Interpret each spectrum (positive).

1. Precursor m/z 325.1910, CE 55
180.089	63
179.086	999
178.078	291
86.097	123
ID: Ion formula C20H25N2O2+; adduct and structure open. Observed at 4.0 min.
Assigned peaks: 86.097 C5H12N+ | 178.078 C14H10+• | 179.086 C14H11+

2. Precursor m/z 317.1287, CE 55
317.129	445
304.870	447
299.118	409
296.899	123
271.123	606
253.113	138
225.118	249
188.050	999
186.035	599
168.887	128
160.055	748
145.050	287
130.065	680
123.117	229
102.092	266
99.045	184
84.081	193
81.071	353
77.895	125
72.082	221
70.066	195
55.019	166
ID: Ion formula C20H17N2O2+; adduct and structure open. Another ion of the same compound would help confirm this. Observed at 3.9 min.
Assigned peaks: 55.019 C3H3O+ | 70.066 C4H8N+ | 81.071 C6H9+ | 99.045 C5H7O2+ | 130.065 C9H8N+ | 271.123 C19H15N2+ | 299.118 C20H15N2O+ | 317.129 C20H17N2O2+ precursor

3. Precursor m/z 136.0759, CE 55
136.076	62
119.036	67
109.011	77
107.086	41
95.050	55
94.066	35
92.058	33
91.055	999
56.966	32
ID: Ion formula C8H10NO+; adduct and structure open. Observed at 3.9 min.
Assigned peaks: 91.055 C7H7+ | 95.050 C6H7O+ | 136.076 C8H10NO+ precursor

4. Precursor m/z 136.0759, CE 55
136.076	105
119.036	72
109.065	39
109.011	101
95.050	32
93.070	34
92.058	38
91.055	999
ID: Ion formula C8H10NO+; adduct and structure open. Observed at 4.1 min.
Assigned peaks: 91.055 C7H7+ | 136.076 C8H10NO+ precursor

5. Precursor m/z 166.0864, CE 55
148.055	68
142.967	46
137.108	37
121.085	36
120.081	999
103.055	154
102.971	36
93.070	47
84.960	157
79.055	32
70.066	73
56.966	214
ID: Ion formula C9H12NO2+; adduct and structure open. Observed at 4.1 min.
Chance of each structure: Cinnamic acid, O=C(O)C=Cc1ccccc1 as [M+NH4]+, p=0.26 | Phenylalanine, NC(Cc1ccccc1)C(=O)O as [M+H]+, p=0.09 | other, p=0.65
Assigned peaks: 70.066 C4H8N+ | 93.070 C7H9+ | 103.055 C8H7+ | 120.081 C8H10N+

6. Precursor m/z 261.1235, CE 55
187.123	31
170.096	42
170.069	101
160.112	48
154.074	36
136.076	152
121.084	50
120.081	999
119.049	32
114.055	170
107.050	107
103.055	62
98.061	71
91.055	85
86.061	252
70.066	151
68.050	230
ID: C14H17N2O3+; most likely C14H16N2O3 as [M+H]+. No structure assigned. Likely class: Carboxylic acids and derivatives. Observed at 3.7 min.
Chance of each structure for C14H16N2O3 [M+H]+: cyclo(Phe-4-Hyp), O=C1C(Cc2ccccc2)N=C(O)C2CC(O)CN12, p=0.30 | cyclo(tyrosyl-prolyl), O=C1NC(Cc2ccc(O)cc2)C(=O)N2CCCC12, p=0.27 | cyclo(-L-Phe-D-6-Hyp), O=C1C(Cc2ccccc2)N=C(O)C2(O)CCCN12, p=0.09 | O=C1NC(Cc2ccccc2)C(=O)N2CCC(O)C12, p=0.03 | other, p=0.31
Assigned peaks: 68.050 C4H6N+ | 70.066 C4H8N+ | 86.061 C4H8NO+ | 91.055 C7H7+ | 98.061 C5H8NO+ | 103.055 C8H7+ | 107.050 C7H7O+ | 114.055 C5H8NO2+ | 120.081 C8H10N+ | 136.076 C8H10NO+ | 160.112 C11H14N+ | 170.069 C7H10N2O3+• | 170.096 C12H12N+

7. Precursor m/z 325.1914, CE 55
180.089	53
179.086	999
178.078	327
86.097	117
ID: Ion formula C20H25N2O2+; adduct and structure open. Likely class: Fluorenes. Observed at 3.8 min.
Assigned peaks: 86.097 C5H12N+ | 178.078 C14H10+• | 179.086 C14H11+

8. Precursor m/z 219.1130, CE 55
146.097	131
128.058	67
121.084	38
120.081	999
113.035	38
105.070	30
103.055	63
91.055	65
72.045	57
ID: C12H15N2O2+; most likely C12H14N2O2 as [M+H]+. No structure assigned. Likely class: Carboxylic acids and derivatives. Observed at 3.9 min.
Chance of each structure for C12H14N2O2 [M+H]+: Cyclo(L-Phe-Ala), CC1NC(=O)C(Cc2ccccc2)NC1=O, p=0.45 | other, p=0.55
Assigned peaks: 72.045 C3H6NO+ | 91.055 C7H7+ | 103.055 C8H7+ | 120.081 C8H10N+ | 146.097 C10H12N+

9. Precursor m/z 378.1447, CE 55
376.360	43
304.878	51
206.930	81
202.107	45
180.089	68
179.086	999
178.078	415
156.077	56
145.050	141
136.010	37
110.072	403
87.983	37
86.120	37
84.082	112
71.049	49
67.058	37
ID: C21H20N3O4+; most likely C21H19N3O4 as [M+H]+. No structure assigned. Observed at 3.7 min.
Chance of each structure for C21H19N3O4 [M+H]+: O=C(NC(Cc1cnc[nH]1)C(=O)O)OCC1c2ccccc2-c2ccccc21, p=0.54 | NC(Cc1cnc[nH]1)(C(=O)O)C(=O)OCC1c2ccccc2-c2ccccc21, p=0.04 | O=C(NC(Cc1ccn[nH]1)C(=O)O)OCC1c2ccccc2-c2ccccc21, p=0.04 | O=C(NC(Cn1cccn1)C(=O)O)OCC1c2ccccc2-c2ccccc21, p=0.03 | other, p=0.35
Assigned peaks: 71.049 C4H7O+ | 84.082 C5H10N+ | 110.072 C5H8N3+ | 145.050 C6H9O4+ | 156.077 C6H10N3O2+ | 178.078 C14H10+• | 179.086 C14H11+

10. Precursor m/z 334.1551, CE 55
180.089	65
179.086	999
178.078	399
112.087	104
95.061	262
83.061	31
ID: C20H20N3O2+; most likely C20H19N3O2 as [M+H]+. No structure assigned. Likely class: Fluorenes. Observed at 3.8 min.
Chance of each structure for C20H19N3O2 [M+H]+: O=C(NCCc1cnc[nH]1)OCC1c2ccccc2-c2ccccc21, p=0.30 | other, p=0.70
Assigned peaks: 95.061 C5H7N2+ | 112.087 C5H10N3+ | 178.078 C14H10+• | 179.086 C14H11+

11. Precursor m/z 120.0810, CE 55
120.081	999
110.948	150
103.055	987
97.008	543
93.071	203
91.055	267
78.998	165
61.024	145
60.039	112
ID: Ion formula C8H10N+; adduct and structure open. Possibly formed in the source. Observed at 4.1 min.
Assigned peaks: 91.055 C7H7+ | 93.071 C7H9+ | 103.055 C8H7+ | 120.081 C8H10N+ precursor

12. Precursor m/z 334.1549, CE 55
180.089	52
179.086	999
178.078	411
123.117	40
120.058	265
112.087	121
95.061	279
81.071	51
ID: C20H20N3O2+; most likely C20H19N3O2 as [M+H]+. No structure assigned. Likely class: Fluorenes. Observed at 3.9 min.
Chance of each structure for C20H19N3O2 [M+H]+: O=C(NCCc1cnc[nH]1)OCC1c2ccccc2-c2ccccc21, p=0.30 | other, p=0.70
Assigned peaks: 81.071 C6H9+ | 95.061 C5H7N2+ | 112.087 C5H10N3+ | 120.058 C8H8O+• | 178.078 C14H10+• | 179.086 C14H11+

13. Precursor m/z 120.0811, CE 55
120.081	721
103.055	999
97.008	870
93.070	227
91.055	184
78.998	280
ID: Ion formula C8H10N+; adduct and structure open. Likely class: Organonitrogen compounds. Possibly formed in the source. Observed at 3.9 min.
Assigned peaks: 91.055 C7H7+ | 93.070 C7H9+ | 103.055 C8H7+ | 120.081 C8H10N+ precursor

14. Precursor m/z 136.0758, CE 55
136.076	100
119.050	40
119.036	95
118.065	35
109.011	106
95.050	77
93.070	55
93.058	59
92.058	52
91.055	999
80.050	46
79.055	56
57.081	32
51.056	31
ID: Ion formula C8H10NO+; adduct and structure open. Observed at 3.7 min.
Assigned peaks: 79.055 C6H7+ | 80.050 C5H6N+ | 91.055 C7H7+ | 93.070 C7H9+ | 95.050 C6H7O+ | 136.076 C8H10NO+ precursor

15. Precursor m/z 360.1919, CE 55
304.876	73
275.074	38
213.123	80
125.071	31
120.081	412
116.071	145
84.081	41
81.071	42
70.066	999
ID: C19H26N3O4+; most likely C19H25N3O4 as [M+H]+. No structure assigned. Likely class: Polypeptides. Observed at 4.0 min.
Chance of each structure for C19H25N3O4 [M+H]+: Phe-Pro-Pro, NC(Cc1ccccc1)C(=O)N1CCCC1C(=O)N1CCCC1C(=O)O, p=0.32 | other, p=0.68
Assigned peaks: 70.066 C4H8N+ | 81.071 C6H9+ | 84.081 C5H10N+ | 116.071 C5H10NO2+ | 120.081 C8H10N+ | 213.123 C10H17N2O3+

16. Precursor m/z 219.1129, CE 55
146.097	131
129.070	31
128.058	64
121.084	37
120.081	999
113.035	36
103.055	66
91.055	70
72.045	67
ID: C12H15N2O2+; most likely C12H14N2O2 as [M+H]+. No structure assigned. Observed at 3.7 min.
Chance of each structure for C12H14N2O2 [M+H]+: Cyclo(L-Phe-Ala), CC1NC(=O)C(Cc2ccccc2)NC1=O, p=0.45 | other, p=0.55
Assigned peaks: 72.045 C3H6NO+ | 91.055 C7H7+ | 103.055 C8H7+ | 120.081 C8H10N+ | 146.097 C10H12N+

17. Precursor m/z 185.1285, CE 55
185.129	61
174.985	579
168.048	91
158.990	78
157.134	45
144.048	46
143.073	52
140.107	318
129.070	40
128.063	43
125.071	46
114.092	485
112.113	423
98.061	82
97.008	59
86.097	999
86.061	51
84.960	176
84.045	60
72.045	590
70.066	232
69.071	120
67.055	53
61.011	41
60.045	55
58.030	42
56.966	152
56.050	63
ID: Ion formula C9H17N2O2+; adduct and structure open. Likely class: Carboxylic acids and derivatives. Observed at 4.1 min.
Chance of each structure for C9H16N2O2 [M+H]+: 3-methyl-6-(2-methylpropyl)piperazine-2,5-dione, CC(C)CC1NC(=O)C(C)NC1=O, p=0.18 | other, p=0.82
Assigned peaks: 56.050 C3H6N+ | 58.030 C2H4NO+ | 60.045 C2H6NO+ | 67.055 C5H7+ | 69.071 C5H9+ | 70.066 C4H8N+ | 72.045 C3H6NO+ | 84.045 C4H6NO+ | 86.061 C4H8NO+ | 86.097 C5H12N+ | 98.061 C5H8NO+ | 112.113 C7H14N+ | 114.092 C6H12NO+ | 125.071 C6H9N2O+ | 140.107 C8H14NO+ | 157.134 C8H17N2O+ | 185.129 C9H17N2O2+ precursor

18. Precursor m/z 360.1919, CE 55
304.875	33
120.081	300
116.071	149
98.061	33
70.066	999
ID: C19H26N3O4+; most likely C19H25N3O4 as [M+H]+. No structure assigned. Likely class: Polypeptides. Observed at 3.8 min.
Chance of each structure for C19H25N3O4 [M+H]+: Phe-Pro-Pro, NC(Cc1ccccc1)C(=O)N1CCCC1C(=O)N1CCCC1C(=O)O, p=0.32 | other, p=0.68
Assigned peaks: 70.066 C4H8N+ | 116.071 C5H10NO2+ | 120.081 C8H10N+

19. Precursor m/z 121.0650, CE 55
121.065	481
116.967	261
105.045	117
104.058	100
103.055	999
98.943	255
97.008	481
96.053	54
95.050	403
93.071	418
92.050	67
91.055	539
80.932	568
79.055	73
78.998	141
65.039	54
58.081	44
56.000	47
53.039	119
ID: Ion formula C8H9O+; adduct and structure open. Likely class: Benzene and substituted derivatives. Observed at 3.7 min.
Assigned peaks: 53.039 C4H5+ | 65.039 C5H5+ | 79.055 C6H7+ | 91.055 C7H7+ | 93.071 C7H9+ | 95.050 C6H7O+ | 103.055 C8H7+ | 121.065 C8H9O+ precursor

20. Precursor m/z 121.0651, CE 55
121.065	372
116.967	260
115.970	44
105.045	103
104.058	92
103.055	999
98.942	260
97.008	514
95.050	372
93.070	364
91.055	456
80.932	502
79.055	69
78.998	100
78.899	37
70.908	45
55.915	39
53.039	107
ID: Ion formula C8H9O+; adduct and structure open. Likely class: Benzene and substituted derivatives. Observed at 3.9 min.
Assigned peaks: 53.039 C4H5+ | 79.055 C6H7+ | 91.055 C7H7+ | 93.070 C7H9+ | 95.050 C6H7O+ | 103.055 C8H7+ | 121.065 C8H9O+ precursor

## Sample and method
Source: Bacteroides thetaiotaomicron
MS platform: Thermo Q-Exactive HF
Treatment: 13C-labelled inulin tracer
Material: microbial cells
Strain: ATCC 29148
Time: 24 h
Method: Fmoc-derivatization-LC-HRMS
Data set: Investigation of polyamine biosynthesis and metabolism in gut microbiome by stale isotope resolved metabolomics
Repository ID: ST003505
